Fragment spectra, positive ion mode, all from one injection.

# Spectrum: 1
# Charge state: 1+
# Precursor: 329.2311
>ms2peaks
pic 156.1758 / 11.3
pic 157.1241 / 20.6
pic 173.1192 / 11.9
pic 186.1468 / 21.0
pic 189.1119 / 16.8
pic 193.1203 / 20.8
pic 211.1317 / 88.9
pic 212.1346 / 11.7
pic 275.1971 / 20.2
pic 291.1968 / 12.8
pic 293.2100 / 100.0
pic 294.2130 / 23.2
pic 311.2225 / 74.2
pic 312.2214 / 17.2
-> Likely formula C18H32O5 ([M+H]+, ion C18H33O5+). Observed at 4.4 min.
Peaks:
  157.1241 C9H17O2+
  173.1192 C9H17O3+
  189.1119 C9H17O4+
  211.1317 C12H19O3+
  293.2100 C18H29O3+ loss of 2 H2O
  311.2225 C18H31O4+ loss of H2O

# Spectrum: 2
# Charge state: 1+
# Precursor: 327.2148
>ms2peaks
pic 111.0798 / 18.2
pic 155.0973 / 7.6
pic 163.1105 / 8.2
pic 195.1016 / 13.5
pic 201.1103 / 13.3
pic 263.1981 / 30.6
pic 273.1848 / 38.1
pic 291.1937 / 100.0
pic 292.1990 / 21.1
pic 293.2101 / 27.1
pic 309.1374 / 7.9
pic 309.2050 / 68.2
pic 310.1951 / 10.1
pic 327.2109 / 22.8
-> Tentative composition C18H31O5+. Observed at 4.8 min.
Peaks:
  111.0798 C7H11O+
  163.1105 C11H15O+
  195.1016 C11H15O3+
  201.1103 C10H17O4+
  263.1981 C17H27O2+ loss of CH2O2 + H2O
  273.1848 C18H25O2+ loss of 3 H2O
  291.1937 C18H27O3+ loss of 2 H2O
  309.2050 C18H29O4+ loss of H2O

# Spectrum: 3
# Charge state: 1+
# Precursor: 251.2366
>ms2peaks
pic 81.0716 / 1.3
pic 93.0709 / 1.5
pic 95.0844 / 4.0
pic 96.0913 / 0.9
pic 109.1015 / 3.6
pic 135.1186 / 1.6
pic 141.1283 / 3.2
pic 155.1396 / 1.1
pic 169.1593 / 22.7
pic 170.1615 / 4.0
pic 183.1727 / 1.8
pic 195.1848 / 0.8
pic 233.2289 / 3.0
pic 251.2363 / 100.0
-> The ion is C17H31O+. Observed at 6.4 min.
Peaks:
  81.0716 C6H9+
  93.0709 C7H9+
  95.0844 C7H11+
  109.1015 C8H13+
  135.1186 C10H15+
  141.1283 C9H17O+
  169.1593 C11H21O+ loss of C6H10
  183.1727 C12H23O+ loss of C5H8
  233.2289 C17H29+ loss of H2O
  251.2363 precursor

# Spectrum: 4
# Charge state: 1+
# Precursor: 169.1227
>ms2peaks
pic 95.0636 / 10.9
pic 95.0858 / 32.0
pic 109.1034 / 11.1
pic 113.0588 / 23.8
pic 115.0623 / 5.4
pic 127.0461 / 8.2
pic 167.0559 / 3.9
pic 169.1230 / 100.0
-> Likely formula C10H16O2 ([M+H]+, ion C10H17O2+). Observed at 6.4 min.
Chance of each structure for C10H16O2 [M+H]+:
  Ascaridole, CC(C)C12C=CC(C)(CC1)OO2: 0.46
  methyl 2-(4,4-dimethylcyclopent-2-en-1-yl)acetate, COC(=O)CC1C=CC(C)(C)C1: 0.05
  methyl 2-(1,2-dimethylcyclopent-2-en-1-yl)acetate, COC(=O)CC1(C)CCC=C1C: 0.04
  something else: 0.45
Peaks:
  95.0858 C7H11+ loss of C3H6O2
  113.0588 C6H9O2+ loss of C4H8
  169.1230 precursor

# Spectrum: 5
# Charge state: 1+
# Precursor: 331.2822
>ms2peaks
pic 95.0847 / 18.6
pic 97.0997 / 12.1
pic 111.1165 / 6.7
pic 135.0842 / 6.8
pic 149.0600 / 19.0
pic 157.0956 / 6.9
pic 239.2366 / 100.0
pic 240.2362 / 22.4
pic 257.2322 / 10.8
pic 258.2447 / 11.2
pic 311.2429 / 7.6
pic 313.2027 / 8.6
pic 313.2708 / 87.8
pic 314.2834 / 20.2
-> Likely formula C19H38O4 ([M+H]+, ion C19H39O4+). Observed at 7.1 min.
Peaks:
  95.0847 C7H11+
  97.0997 C7H13+
  111.1165 C8H15+
  239.2366 C16H31O+ loss of C3H8O3
  313.2708 C19H37O3+ loss of H2O

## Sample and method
Organism: Homo sapiens
Acquired on: maXis
Preparation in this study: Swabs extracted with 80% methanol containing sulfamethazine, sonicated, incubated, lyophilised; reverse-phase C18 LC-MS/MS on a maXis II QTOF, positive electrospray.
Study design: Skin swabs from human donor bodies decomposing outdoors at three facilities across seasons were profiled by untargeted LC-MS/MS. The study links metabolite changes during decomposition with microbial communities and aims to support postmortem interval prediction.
This injection: extract: 80% methanol; clinical group: deceased; method: reverse phase C18, positive ESI, maXis II; treatment: decomposition of donor body outdoors; material: skin swab
Title: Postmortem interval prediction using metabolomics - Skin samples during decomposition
